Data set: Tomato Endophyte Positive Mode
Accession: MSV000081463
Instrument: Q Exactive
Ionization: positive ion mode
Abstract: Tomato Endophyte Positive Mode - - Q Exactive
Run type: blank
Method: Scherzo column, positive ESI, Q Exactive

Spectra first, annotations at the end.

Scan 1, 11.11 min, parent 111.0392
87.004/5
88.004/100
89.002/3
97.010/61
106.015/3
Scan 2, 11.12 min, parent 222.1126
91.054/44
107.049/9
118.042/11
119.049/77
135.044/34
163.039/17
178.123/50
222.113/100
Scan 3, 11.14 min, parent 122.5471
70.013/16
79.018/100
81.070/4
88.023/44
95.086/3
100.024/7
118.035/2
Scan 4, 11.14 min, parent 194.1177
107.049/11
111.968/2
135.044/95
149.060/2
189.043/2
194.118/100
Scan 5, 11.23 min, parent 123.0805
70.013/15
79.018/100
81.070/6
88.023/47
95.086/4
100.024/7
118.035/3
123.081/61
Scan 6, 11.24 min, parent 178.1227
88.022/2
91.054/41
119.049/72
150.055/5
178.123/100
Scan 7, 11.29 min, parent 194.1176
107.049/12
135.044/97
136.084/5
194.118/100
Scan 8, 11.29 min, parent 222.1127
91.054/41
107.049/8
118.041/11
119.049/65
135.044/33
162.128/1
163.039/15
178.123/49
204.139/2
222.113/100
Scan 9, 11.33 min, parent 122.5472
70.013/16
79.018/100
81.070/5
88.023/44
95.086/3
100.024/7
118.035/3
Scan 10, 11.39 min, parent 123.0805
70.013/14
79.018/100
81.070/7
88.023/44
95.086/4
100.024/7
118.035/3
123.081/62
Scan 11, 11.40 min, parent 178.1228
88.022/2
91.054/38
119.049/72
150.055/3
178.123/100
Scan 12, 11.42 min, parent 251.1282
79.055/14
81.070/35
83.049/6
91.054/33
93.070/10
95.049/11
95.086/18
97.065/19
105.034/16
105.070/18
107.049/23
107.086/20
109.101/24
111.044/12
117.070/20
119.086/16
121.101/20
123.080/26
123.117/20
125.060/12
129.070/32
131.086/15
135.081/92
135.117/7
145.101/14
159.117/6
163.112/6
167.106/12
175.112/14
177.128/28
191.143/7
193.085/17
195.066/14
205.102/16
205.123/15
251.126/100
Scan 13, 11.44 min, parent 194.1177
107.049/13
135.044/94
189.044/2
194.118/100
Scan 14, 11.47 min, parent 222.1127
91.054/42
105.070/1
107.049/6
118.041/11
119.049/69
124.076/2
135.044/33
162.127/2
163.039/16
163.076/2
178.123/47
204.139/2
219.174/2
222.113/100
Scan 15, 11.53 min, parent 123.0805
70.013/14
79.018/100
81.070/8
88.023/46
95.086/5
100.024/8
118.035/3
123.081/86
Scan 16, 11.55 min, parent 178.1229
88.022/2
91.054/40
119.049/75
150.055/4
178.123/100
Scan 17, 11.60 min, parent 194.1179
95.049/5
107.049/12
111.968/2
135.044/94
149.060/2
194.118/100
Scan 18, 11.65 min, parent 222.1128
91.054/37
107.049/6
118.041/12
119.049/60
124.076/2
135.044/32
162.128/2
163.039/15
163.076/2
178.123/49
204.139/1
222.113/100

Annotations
1 (111.0392): No annotation.
2 (222.1126): Ion formula C12H16NO3+; adduct and structure open.
Peak assignments: 91.054 C7H7+; 107.049 C7H7O+; 118.042 C8H6O+•; 119.049 C8H7O+; 135.044 C8H7O2+; 163.039 C9H7O3+; 178.123 C11H16NO+; 222.113 C12H16NO3+ precursor
3 (122.5471): Not annotated.
4 (194.1177): Ion formula C11H16NO2+; adduct and structure open.
Peak assignments: 107.049 C7H7O+; 135.044 C8H7O2+; 194.118 C11H16NO2+ precursor
5 (123.0805): Likely formula C8H10O ([M+H]+, ion C8H11O+).
Peak assignments: 79.018 C5H3O+; 81.070 C6H9+; 123.081 C8H11O+ precursor
6 (178.1227): Ion formula C11H16NO+; adduct and structure open.
Possible structures for C11H16NO [M]+ (probability): 0.12 [(E)-2-(4-hydroxyphenyl)ethenyl]-trimethylazanium, C[N+](C)(C)C=Cc1ccc(O)cc1; 0.10 trimethyl(phenacyl)azanium, C[N+](C)(C)CC(=O)c1ccccc1; 0.06 trimethyl-(4-methylbenzoyl)azanium, Cc1ccc(C(=O)[N+](C)(C)C)cc1; 0.05 (2-formylphenyl)methyl-trimethylazanium, C[N+](C)(C)Cc1ccccc1C=O; 0.67 not listed
Peak assignments: 91.054 C7H7+; 119.049 C8H7O+; 178.123 C11H16NO+ precursor
7 (194.1176): Ion formula C11H16NO2+; adduct and structure open.
Peak assignments: 107.049 C7H7O+; 135.044 C8H7O2+; 194.118 C11H16NO2+ precursor
8 (222.1127): Ion formula C12H16NO3+; adduct and structure open.
Peak assignments: 91.054 C7H7+; 107.049 C7H7O+; 118.041 C8H6O+•; 119.049 C8H7O+; 135.044 C8H7O2+; 163.039 C9H7O3+; 178.123 C11H16NO+; 222.113 C12H16NO3+ precursor
9 (122.5472): No confident match or formula.
10 (123.0805): Likely formula C8H10O ([M+H]+, ion C8H11O+).
Peak assignments: 79.018 C5H3O+; 81.070 C6H9+; 95.086 C7H11+; 123.081 C8H11O+ precursor
11 (178.1228): Ion formula C11H16NO+; adduct and structure open.
Possible structures for C11H16NO [M]+ (probability): 0.12 [(E)-2-(4-hydroxyphenyl)ethenyl]-trimethylazanium, C[N+](C)(C)C=Cc1ccc(O)cc1; 0.10 trimethyl(phenacyl)azanium, C[N+](C)(C)CC(=O)c1ccccc1; 0.06 trimethyl-(4-methylbenzoyl)azanium, Cc1ccc(C(=O)[N+](C)(C)C)cc1; 0.05 (2-formylphenyl)methyl-trimethylazanium, C[N+](C)(C)Cc1ccccc1C=O; 0.67 not listed
Peak assignments: 91.054 C7H7+; 119.049 C8H7O+; 178.123 C11H16NO+ precursor
12 (251.1282): Unknown.
13 (194.1177): Ion formula C11H16NO2+; adduct and structure open.
Peak assignments: 107.049 C7H7O+; 135.044 C8H7O2+; 194.118 C11H16NO2+ precursor
14 (222.1127): Ion formula C12H16NO3+; adduct and structure open.
Peak assignments: 91.054 C7H7+; 107.049 C7H7O+; 118.041 C8H6O+•; 119.049 C8H7O+; 135.044 C8H7O2+; 163.039 C9H7O3+; 178.123 C11H16NO+; 222.113 C12H16NO3+ precursor
15 (123.0805): Likely formula C8H10O ([M+H]+, ion C8H11O+).
Peak assignments: 79.018 C5H3O+; 81.070 C6H9+; 95.086 C7H11+; 123.081 C8H11O+ precursor
16 (178.1229): Ion formula C11H16NO+; adduct and structure open.
Possible structures for C11H16NO [M]+ (probability): 0.12 [(E)-2-(4-hydroxyphenyl)ethenyl]-trimethylazanium, C[N+](C)(C)C=Cc1ccc(O)cc1; 0.10 trimethyl(phenacyl)azanium, C[N+](C)(C)CC(=O)c1ccccc1; 0.06 trimethyl-(4-methylbenzoyl)azanium, Cc1ccc(C(=O)[N+](C)(C)C)cc1; 0.05 (2-formylphenyl)methyl-trimethylazanium, C[N+](C)(C)Cc1ccccc1C=O; 0.67 not listed
Peak assignments: 91.054 C7H7+; 119.049 C8H7O+; 178.123 C11H16NO+ precursor
17 (194.1179): Ion formula C11H16NO2+; adduct and structure open.
Peak assignments: 95.049 C6H7O+; 107.049 C7H7O+; 135.044 C8H7O2+; 194.118 C11H16NO2+ precursor
18 (222.1128): Ion formula C12H16NO3+; adduct and structure open.
Peak assignments: 91.054 C7H7+; 107.049 C7H7O+; 118.041 C8H6O+•; 119.049 C8H7O+; 135.044 C8H7O2+; 163.039 C9H7O3+; 178.123 C11H16NO+; 222.113 C12H16NO3+ precursor
